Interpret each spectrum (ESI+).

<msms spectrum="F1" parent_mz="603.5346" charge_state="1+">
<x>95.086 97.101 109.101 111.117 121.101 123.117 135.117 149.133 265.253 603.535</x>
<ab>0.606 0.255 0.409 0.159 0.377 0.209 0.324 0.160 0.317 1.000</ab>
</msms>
Likely formula C39H72O5 ([M+H-H2O]+, ion C39H71O4+). Class: Glycerolipids. tR 48.5 min.
Annotated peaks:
  603.535 = C39H71O4+ (precursor)
  265.253 = C18H33O+
  149.133 = C11H17+
  135.117 = C10H15+
  123.117 = C9H15+
  121.101 = C9H13+
  111.117 = C8H15+
  109.101 = C8H13+
  97.101 = C7H13+
  95.086 = C7H11+

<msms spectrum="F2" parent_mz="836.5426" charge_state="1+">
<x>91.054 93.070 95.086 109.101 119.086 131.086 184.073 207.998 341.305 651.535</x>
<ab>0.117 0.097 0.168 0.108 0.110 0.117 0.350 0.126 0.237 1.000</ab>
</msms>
Level 3: PS 40:6 | C46H78NO10P | [M+H]+. tR 48.6 min.
Annotated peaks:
  341.305 = C21H41O3+
  131.086 = C10H11+
  119.086 = C9H11+
  109.101 = C8H13+
  95.086 = C7H11+
  93.070 = C7H9+
  91.054 = C7H7+

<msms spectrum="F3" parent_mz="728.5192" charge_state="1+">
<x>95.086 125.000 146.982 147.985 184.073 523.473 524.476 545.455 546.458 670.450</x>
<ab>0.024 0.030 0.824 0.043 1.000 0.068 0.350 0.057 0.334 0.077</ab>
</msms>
Ion formula C38H76NNaO8P+; adduct and structure open. Class: Glycerophospholipids. tR 50.9 min.
Annotated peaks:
  146.982 = C2H5NaO4P+

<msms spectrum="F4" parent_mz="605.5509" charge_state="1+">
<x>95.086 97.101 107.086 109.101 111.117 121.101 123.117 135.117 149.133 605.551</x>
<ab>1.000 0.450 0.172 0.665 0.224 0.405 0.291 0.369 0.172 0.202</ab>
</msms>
Likely formula C39H74O5 ([M+H-H2O]+, ion C39H73O4+). Class: Glycerolipids. tR 52.0 min.
Annotated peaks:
  605.551 = C39H73O4+ (precursor)
  149.133 = C11H17+
  135.117 = C10H15+
  123.117 = C9H15+
  121.101 = C9H13+
  111.117 = C8H15+
  109.101 = C8H13+
  107.086 = C8H11+
  97.101 = C7H13+
  95.086 = C7H11+

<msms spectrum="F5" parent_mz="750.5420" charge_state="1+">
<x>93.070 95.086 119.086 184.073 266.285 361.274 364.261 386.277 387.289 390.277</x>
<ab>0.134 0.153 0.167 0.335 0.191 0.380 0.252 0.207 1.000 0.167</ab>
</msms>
Ion formula C43H77NO7P+; adduct and structure open. Class: Glycerophospholipids. tR 54.6 min.
Annotated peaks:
  390.277 = C20H41NO4P+
  387.289 = C25H39O3+
  364.261 = C18H39NO4P+
  361.274 = C23H37O3+
  266.285 = C18H36N+
  184.073 = C5H15NO4P+
  119.086 = C9H11+
  95.086 = C7H11+
  93.070 = C7H9+

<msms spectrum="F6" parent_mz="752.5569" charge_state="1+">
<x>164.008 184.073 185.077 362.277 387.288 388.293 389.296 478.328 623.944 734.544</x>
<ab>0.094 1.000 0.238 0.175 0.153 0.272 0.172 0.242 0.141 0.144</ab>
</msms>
Ion formula C43H79NO7P+; adduct and structure open. Class: Glycerophospholipids. tR 54.9 min.
Annotated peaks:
  478.328 = C24H49NO6P+
  184.073 = C5H15NO4P+

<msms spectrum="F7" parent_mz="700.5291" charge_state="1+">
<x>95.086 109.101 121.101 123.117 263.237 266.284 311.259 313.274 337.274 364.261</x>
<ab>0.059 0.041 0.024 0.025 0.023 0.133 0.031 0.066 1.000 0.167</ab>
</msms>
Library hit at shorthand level: PE O-34:3 | C39H74NO7P | [M+H]+. Class: ether phosphatidylethanolamine. tR 55.0 min.
Annotated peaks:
  364.261 = C18H39NO4P+
  337.274 = C21H37O3+
  313.274 = C19H37O3+
  311.259 = C19H35O3+
  266.284 = C18H36N+
  263.237 = C18H31O+
  123.117 = C9H15+
  121.101 = C9H13+
  109.101 = C8H13+
  95.086 = C7H11+

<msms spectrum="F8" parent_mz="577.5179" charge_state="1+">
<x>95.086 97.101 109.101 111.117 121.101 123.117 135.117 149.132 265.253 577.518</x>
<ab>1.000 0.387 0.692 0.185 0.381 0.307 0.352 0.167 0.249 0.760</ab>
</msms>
Ion formula C37H69O4+; adduct and structure open. Class: Glycerolipids. tR 55.5 min.
Annotated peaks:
  577.518 = C37H69O4+ (precursor)
  265.253 = C18H33O+
  149.132 = C11H17+
  135.117 = C10H15+
  123.117 = C9H15+
  121.101 = C9H13+
  111.117 = C8H15+
  109.101 = C8H13+
  97.101 = C7H13+
  95.086 = C7H11+

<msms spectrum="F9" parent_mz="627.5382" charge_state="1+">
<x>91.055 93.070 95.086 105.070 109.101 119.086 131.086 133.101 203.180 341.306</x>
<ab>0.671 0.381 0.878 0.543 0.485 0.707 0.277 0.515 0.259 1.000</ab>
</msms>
Likely formula C41H72O5 ([M+H-H2O]+, ion C41H71O4+). Class: Glycerolipids. tR 56.1 min.
Annotated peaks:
  341.306 = C21H41O3+
  203.180 = C15H23+
  133.101 = C10H13+
  131.086 = C10H11+
  119.086 = C9H11+
  109.101 = C8H13+
  105.070 = C8H9+
  95.086 = C7H11+
  93.070 = C7H9+
  91.055 = C7H7+

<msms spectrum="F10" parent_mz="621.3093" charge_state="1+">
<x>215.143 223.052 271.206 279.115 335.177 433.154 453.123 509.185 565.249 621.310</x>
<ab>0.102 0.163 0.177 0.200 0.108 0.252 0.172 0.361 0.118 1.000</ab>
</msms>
Likely formula C33H50O7P2 ([M+H]+, ion C33H51O7P2+). Class: Benzene and substituted derivatives. tR 56.4 min.
Structure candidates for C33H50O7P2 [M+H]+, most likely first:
  CC(C)(C)c1ccc(OP2OCC3(CO2)COP(=O)(Oc2ccc(C(C)(C)C)cc2C(C)(C)C)OC3)c(C(C)(C)C)c1: 30%
  CC(C)(C)c1ccc(OP2(=O)OCC3(CO2)COP(=O)(c2ccc(C(C)(C)C)cc2C(C)(C)C)OC3)c(C(C)(C)C)c1 (in silico): 4%
  none of these: 66%
Annotated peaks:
  621.310 = C33H51O7P2+ (precursor)
  565.249 = C29H43O7P2+ loss of C4H8
  509.185 = C25H35O7P2+
  453.123 = C21H27O7P2+
  433.154 = C19H31O7P2+
  279.115 = C15H20O3P+
  271.206 = C19H27O+
  223.052 = C11H12O3P+
  215.143 = C15H19O+

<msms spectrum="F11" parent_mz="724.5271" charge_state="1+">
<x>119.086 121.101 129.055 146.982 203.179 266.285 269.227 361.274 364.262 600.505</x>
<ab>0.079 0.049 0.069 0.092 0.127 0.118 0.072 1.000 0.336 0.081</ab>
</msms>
Ion formula C41H75NO7P+; adduct and structure open. Class: Glycerophospholipids. tR 56.4 min.
Annotated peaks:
  364.262 = C18H39NO4P+
  361.274 = C23H37O3+
  269.227 = C20H29+
  266.285 = C18H36N+
  203.179 = C15H23+
  129.055 = C6H9O3+
  121.101 = C9H13+
  119.086 = C9H11+

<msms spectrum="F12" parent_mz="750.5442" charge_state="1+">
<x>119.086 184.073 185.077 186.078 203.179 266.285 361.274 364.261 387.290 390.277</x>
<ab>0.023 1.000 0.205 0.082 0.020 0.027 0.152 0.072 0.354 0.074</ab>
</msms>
Ion formula C43H77NO7P+; adduct and structure open. Class: Glycerophospholipids. tR 56.7 min.
Annotated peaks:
  390.277 = C20H41NO4P+
  387.290 = C25H39O3+
  364.261 = C18H39NO4P+
  361.274 = C23H37O3+
  184.073 = C5H15NO4P+

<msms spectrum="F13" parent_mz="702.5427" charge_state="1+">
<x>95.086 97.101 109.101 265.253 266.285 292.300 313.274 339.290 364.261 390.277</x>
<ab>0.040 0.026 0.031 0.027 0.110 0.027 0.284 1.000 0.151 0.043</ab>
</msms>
Likely formula C39H76NO7P ([M+H]+, ion C39H77NO7P+). Class: Glycerophospholipids. tR 57.1 min.
Annotated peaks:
  390.277 = C20H41NO4P+
  364.261 = C18H39NO4P+
  339.290 = C21H39O3+
  313.274 = C19H37O3+
  266.285 = C18H36N+

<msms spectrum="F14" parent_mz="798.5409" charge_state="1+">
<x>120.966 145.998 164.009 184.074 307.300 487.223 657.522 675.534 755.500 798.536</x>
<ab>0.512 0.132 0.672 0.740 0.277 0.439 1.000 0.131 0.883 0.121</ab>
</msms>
Ion formula C45H78NNaO7P+; adduct and structure open. Class: Glycerophospholipids. tR 57.1 min.
Annotated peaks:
  798.536 = C45H78NNaO7P+ (precursor)
  755.500 = C43H73NaO7P+ loss of C2H5N
  657.522 = C43H70NaO3+
  487.223 = C25H37NaO6P+
  307.300 = C21H39O+
  164.009 = C2H8NNaO4P+
  145.998 = C2H6NNaO3P+

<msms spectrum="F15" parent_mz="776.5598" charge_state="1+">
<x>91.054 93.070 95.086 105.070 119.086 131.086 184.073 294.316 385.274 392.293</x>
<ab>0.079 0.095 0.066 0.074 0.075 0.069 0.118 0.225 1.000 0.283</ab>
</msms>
Ion formula C45H79NO7P+; adduct and structure open. Class: Glycerophospholipids. tR 57.4 min.
Annotated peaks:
  392.293 = C20H43NO4P+
  385.274 = C25H37O3+
  294.316 = C20H40N+
  184.073 = C5H15NO4P+
  131.086 = C10H11+
  119.086 = C9H11+
  105.070 = C8H9+
  95.086 = C7H11+
  93.070 = C7H9+
  91.054 = C7H7+

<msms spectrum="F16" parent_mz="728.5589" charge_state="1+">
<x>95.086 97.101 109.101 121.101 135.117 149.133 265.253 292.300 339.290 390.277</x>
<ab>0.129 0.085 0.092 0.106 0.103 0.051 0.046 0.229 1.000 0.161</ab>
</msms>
Likely formula C41H78NO7P ([M+H]+, ion C41H79NO7P+). Class: Glycerophospholipids. tR 57.5 min.
Annotated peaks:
  390.277 = C20H41NO4P+
  339.290 = C21H39O3+
  292.300 = C20H38N+
  265.253 = C18H33O+
  149.133 = C11H17+
  135.117 = C10H15+
  121.101 = C9H13+
  109.101 = C8H13+
  97.101 = C7H13+
  95.086 = C7H11+

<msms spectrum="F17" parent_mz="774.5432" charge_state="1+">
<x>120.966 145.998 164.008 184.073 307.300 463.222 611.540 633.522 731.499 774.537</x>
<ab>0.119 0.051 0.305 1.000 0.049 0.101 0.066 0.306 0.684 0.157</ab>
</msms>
Precursor ion composition C45H77NO7P+; no structure assigned. tR 57.7 min.
Annotated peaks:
  774.537 = C45H77NO7P+ (precursor)
  731.499 = C43H72O7P+ loss of C2H5N
  611.540 = C41H71O3+
  307.300 = C21H39O+
  184.073 = C5H15NO4P+

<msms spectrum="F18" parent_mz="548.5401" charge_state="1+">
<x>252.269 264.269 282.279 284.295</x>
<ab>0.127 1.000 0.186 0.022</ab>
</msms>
[M+H-H2O]+ of Cer 18:1;O2/18:0, C36H71NO3 (rule-based lipid annotation). tR 57.9 min.
Annotated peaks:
  282.279 = C18H36NO+
  264.269 = C18H34N+
  252.269 = C17H34N+

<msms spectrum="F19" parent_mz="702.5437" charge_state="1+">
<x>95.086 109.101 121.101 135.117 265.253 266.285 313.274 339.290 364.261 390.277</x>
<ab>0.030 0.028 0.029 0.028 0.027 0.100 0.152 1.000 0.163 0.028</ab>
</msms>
Likely formula C39H76NO7P ([M+H]+, ion C39H77NO7P+). Class: Glycerophospholipids. tR 58.1 min.
Annotated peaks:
  364.261 = C18H39NO4P+
  339.290 = C21H39O3+
  313.274 = C19H37O3+
  266.285 = C18H36N+

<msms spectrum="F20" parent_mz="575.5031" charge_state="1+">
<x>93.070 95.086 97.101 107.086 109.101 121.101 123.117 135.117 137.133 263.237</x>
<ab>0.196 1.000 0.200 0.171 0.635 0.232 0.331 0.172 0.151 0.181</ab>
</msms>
Ion formula C37H67O4+; adduct and structure open. Class: Glycerolipids. tR 58.2 min.
Annotated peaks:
  263.237 = C18H31O+
  137.133 = C10H17+
  135.117 = C10H15+
  123.117 = C9H15+
  121.101 = C9H13+
  109.101 = C8H13+
  107.086 = C8H11+
  97.101 = C7H13+
  95.086 = C7H11+
  93.070 = C7H9+

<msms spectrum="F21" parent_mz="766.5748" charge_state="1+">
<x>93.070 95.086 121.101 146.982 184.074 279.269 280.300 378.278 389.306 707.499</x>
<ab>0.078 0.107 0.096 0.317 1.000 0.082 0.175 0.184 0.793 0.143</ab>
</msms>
Ion formula C44H81NO7P+; adduct and structure open. Class: Glycerophospholipids. tR 58.4 min.
Annotated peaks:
  707.499 = C41H72O7P+ loss of C3H9N
  389.306 = C25H41O3+
  378.278 = C19H41NO4P+
  280.300 = C19H38N+
  279.269 = C19H35O+
  184.074 = C5H15NO4P+
  121.101 = C9H13+
  95.086 = C7H11+
  93.070 = C7H9+

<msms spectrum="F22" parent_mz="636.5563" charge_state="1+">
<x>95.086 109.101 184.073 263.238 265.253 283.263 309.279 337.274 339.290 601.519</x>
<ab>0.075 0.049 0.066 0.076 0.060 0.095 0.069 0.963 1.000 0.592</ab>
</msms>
Level 3: DG 18:1_18:2 | C39H70O5 | [M+NH4]+. Double-bond positions are not determined. tR 58.4 min.
Annotated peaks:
  601.519 = C39H69O4+ loss of H2O + NH3
  339.290 = C21H39O3+
  337.274 = C21H37O3+
  309.279 = C20H37O2+
  283.263 = C18H35O2+
  265.253 = C18H33O+
  263.238 = C18H31O+
  109.101 = C8H13+
  95.086 = C7H11+

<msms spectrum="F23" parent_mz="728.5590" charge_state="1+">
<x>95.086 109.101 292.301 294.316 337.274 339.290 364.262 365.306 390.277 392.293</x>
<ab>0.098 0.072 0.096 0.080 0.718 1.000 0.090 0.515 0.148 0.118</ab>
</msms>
Likely formula C41H78NO7P ([M+H]+, ion C41H79NO7P+). Class: Glycerophospholipids. tR 58.6 min.
Annotated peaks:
  392.293 = C20H43NO4P+
  390.277 = C20H41NO4P+
  365.306 = C23H41O3+
  364.262 = C18H39NO4P+
  339.290 = C21H39O3+
  337.274 = C21H37O3+
  294.316 = C20H40N+
  292.301 = C20H38N+
  109.101 = C8H13+
  95.086 = C7H11+

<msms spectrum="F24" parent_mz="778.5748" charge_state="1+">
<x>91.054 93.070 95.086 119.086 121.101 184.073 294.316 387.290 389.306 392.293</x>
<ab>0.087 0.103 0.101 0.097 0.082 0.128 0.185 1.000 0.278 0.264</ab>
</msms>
Ion formula C45H81NO7P+; adduct and structure open. Class: Glycerophospholipids. tR 59.0 min.
Annotated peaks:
  392.293 = C20H43NO4P+
  389.306 = C25H41O3+
  387.290 = C25H39O3+
  294.316 = C20H40N+
  184.073 = C5H15NO4P+
  121.101 = C9H13+
  119.086 = C9H11+
  95.086 = C7H11+
  93.070 = C7H9+
  91.054 = C7H7+

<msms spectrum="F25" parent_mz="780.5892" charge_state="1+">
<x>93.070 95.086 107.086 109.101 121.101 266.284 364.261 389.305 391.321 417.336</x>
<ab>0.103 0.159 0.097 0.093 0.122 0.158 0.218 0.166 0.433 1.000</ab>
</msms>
Ion formula C45H83NO7P+; adduct and structure open. Class: Glycerophospholipids. tR 59.3 min.
Annotated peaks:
  417.336 = C27H45O3+
  391.321 = C25H43O3+
  389.305 = C25H41O3+
  364.261 = C18H39NO4P+
  266.284 = C18H36N+
  121.101 = C9H13+
  109.101 = C8H13+
  107.086 = C8H11+
  95.086 = C7H11+
  93.070 = C7H9+

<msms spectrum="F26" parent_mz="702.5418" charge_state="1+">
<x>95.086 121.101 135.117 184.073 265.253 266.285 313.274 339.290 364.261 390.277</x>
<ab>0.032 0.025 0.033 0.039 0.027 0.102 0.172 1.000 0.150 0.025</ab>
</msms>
Likely formula C39H76NO7P ([M+H]+, ion C39H77NO7P+). Class: Glycerophospholipids. tR 59.4 min.
Annotated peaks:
  364.261 = C18H39NO4P+
  339.290 = C21H39O3+
  313.274 = C19H37O3+
  266.285 = C18H36N+

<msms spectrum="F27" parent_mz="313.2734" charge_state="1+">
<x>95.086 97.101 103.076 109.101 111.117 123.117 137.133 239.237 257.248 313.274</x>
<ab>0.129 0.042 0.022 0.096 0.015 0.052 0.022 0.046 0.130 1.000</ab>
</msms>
Ion formula C19H37O3+; adduct and structure open. Class: Glycerolipids. tR 60.0 min.
Annotated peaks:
  313.274 = C19H37O3+ (precursor)
  257.248 = C16H33O2+ loss of C3H4O
  239.237 = C16H31O+ loss of C3H6O2
  137.133 = C10H17+
  123.117 = C9H15+
  111.117 = C8H15+
  109.101 = C8H13+
  103.076 = C5H11O2+
  97.101 = C7H13+
  95.086 = C7H11+

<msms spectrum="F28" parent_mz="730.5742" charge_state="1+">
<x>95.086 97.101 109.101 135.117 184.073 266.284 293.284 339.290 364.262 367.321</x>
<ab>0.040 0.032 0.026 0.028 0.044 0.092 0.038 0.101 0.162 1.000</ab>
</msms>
Ion formula C41H81NO7P+; adduct and structure open. Class: Glycerophospholipids. tR 60.0 min.
Annotated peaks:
  367.321 = C23H43O3+
  364.262 = C18H39NO4P+
  339.290 = C21H39O3+
  266.284 = C18H36N+
  184.073 = C5H15NO4P+

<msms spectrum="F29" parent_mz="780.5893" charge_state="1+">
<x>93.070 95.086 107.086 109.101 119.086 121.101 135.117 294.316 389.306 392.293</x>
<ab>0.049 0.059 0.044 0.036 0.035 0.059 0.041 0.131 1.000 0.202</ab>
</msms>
Ion formula C45H83NO7P+; adduct and structure open. Class: Glycerophospholipids. tR 60.3 min.
Annotated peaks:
  392.293 = C20H43NO4P+
  389.306 = C25H41O3+
  294.316 = C20H40N+
  135.117 = C10H15+
  121.101 = C9H13+
  107.086 = C8H11+
  95.086 = C7H11+
  93.070 = C7H9+

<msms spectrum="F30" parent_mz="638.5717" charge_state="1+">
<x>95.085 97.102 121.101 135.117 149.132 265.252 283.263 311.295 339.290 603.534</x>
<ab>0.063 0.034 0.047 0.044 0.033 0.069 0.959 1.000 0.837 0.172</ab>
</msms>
Lipid: DG 18:1_18:1 (C39H72O5, [M+NH4]+). tR 60.6 min.
Annotated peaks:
  603.534 = C39H71O4+ loss of H2O + NH3
  339.290 = C21H39O3+
  311.295 = C20H39O2+
  283.263 = C18H35O2+
  265.252 = C18H33O+
  135.117 = C10H15+
  121.101 = C9H13+
  95.085 = C7H11+

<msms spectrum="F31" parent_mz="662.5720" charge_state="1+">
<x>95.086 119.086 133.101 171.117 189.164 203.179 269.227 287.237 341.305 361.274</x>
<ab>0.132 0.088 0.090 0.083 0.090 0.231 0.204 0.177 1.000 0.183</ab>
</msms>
Likely formula C41H72O5 ([M+NH4]+, ion C41H76NO5+). Class: Glycerolipids. tR 60.7 min.
Annotated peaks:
  361.274 = C23H37O3+
  341.305 = C21H41O3+
  287.237 = C20H31O+
  269.227 = C20H29+
  203.179 = C15H23+
  189.164 = C14H21+
  171.117 = C13H15+
  133.101 = C10H13+
  119.086 = C9H11+
  95.086 = C7H11+

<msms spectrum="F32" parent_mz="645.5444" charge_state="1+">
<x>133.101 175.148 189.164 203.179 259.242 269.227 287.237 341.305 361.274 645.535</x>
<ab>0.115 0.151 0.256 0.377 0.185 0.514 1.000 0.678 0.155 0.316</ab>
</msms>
Likely formula C41H72O5 ([M+H]+, ion C41H73O5+). Class: Glycerolipids. tR 60.7 min.
Annotated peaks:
  361.274 = C23H37O3+
  341.305 = C21H41O3+
  287.237 = C20H31O+
  269.227 = C20H29+
  259.242 = C19H31+
  203.179 = C15H23+
  189.164 = C14H21+
  175.148 = C13H19+
  133.101 = C10H13+

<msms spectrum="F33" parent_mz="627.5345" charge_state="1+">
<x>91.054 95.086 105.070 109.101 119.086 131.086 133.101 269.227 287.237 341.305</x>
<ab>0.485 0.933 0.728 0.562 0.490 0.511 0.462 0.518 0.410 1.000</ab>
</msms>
Likely formula C41H72O5 ([M+H-H2O]+, ion C41H71O4+). Class: Glycerolipids. tR 60.9 min.
Annotated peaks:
  341.305 = C21H41O3+
  287.237 = C20H31O+
  269.227 = C20H29+
  133.101 = C10H13+
  131.086 = C10H11+
  119.086 = C9H11+
  109.101 = C8H13+
  105.070 = C8H9+
  95.086 = C7H11+
  91.054 = C7H7+

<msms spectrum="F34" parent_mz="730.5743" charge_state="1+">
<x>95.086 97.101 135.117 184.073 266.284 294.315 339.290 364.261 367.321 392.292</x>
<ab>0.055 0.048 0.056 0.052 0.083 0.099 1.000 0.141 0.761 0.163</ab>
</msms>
Ion formula C41H81NO7P+; adduct and structure open. Class: Glycerophospholipids. tR 61.3 min.
Annotated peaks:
  392.292 = C20H43NO4P+
  367.321 = C23H43O3+
  364.261 = C18H39NO4P+
  339.290 = C21H39O3+
  294.315 = C20H40N+
  266.284 = C18H36N+
  184.073 = C5H15NO4P+
  135.117 = C10H15+
  97.101 = C7H13+
  95.086 = C7H11+

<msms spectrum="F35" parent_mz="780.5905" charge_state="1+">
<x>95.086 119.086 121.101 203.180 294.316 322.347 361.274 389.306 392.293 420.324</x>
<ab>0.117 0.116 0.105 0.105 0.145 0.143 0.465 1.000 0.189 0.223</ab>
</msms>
Ion formula C45H83NO7P+; adduct and structure open. Class: Glycerophospholipids. tR 61.4 min.
Annotated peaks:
  420.324 = C22H47NO4P+
  392.293 = C20H43NO4P+
  389.306 = C25H41O3+
  361.274 = C23H37O3+
  322.347 = C22H44N+
  294.316 = C20H40N+
  203.180 = C15H23+
  121.101 = C9H13+
  119.086 = C9H11+
  95.086 = C7H11+

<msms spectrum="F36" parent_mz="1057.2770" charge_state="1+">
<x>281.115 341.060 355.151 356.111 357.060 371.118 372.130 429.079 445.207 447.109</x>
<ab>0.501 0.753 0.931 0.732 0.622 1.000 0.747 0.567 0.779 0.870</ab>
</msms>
Unknown. tR 61.5 min.

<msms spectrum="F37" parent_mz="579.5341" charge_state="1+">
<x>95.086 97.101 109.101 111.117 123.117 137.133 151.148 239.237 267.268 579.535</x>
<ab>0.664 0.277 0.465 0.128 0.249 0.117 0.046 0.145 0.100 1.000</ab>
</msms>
Ion formula C37H71O4+; adduct and structure open. Class: Glycerolipids. tR 62.7 min.
Annotated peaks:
  579.535 = C37H71O4+ (precursor)
  267.268 = C18H35O+
  239.237 = C16H31O+
  151.148 = C11H19+
  137.133 = C10H17+
  123.117 = C9H15+
  111.117 = C8H15+
  109.101 = C8H13+
  97.101 = C7H13+
  95.086 = C7H11+

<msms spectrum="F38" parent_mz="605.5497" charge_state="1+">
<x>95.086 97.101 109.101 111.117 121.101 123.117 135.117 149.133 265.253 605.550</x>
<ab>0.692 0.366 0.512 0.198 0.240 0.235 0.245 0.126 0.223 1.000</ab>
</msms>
Likely formula C39H74O5 ([M+H-H2O]+, ion C39H73O4+). Class: Glycerolipids. tR 62.9 min.
Annotated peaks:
  605.550 = C39H73O4+ (precursor)
  265.253 = C18H33O+
  149.133 = C11H17+
  135.117 = C10H15+
  123.117 = C9H15+
  121.101 = C9H13+
  111.117 = C8H15+
  109.101 = C8H13+
  97.101 = C7H13+
  95.086 = C7H11+

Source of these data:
Species: Mus musculus
Acquired on: LTQ Orbitrap Velos Pro
Study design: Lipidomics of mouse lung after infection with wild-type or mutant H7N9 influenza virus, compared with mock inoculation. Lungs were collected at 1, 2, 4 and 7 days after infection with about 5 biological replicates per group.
Sample metadata: material: lung; treatment: mock inoculation (PBS); method: lipidomics LC-MS/MS positive mode, LTQ Orbitrap Velos Pro; time: 7 days
Data set: Mouse lung lipidomics response to a wild type infectious clone of H7N9 Influenza virus and mutants
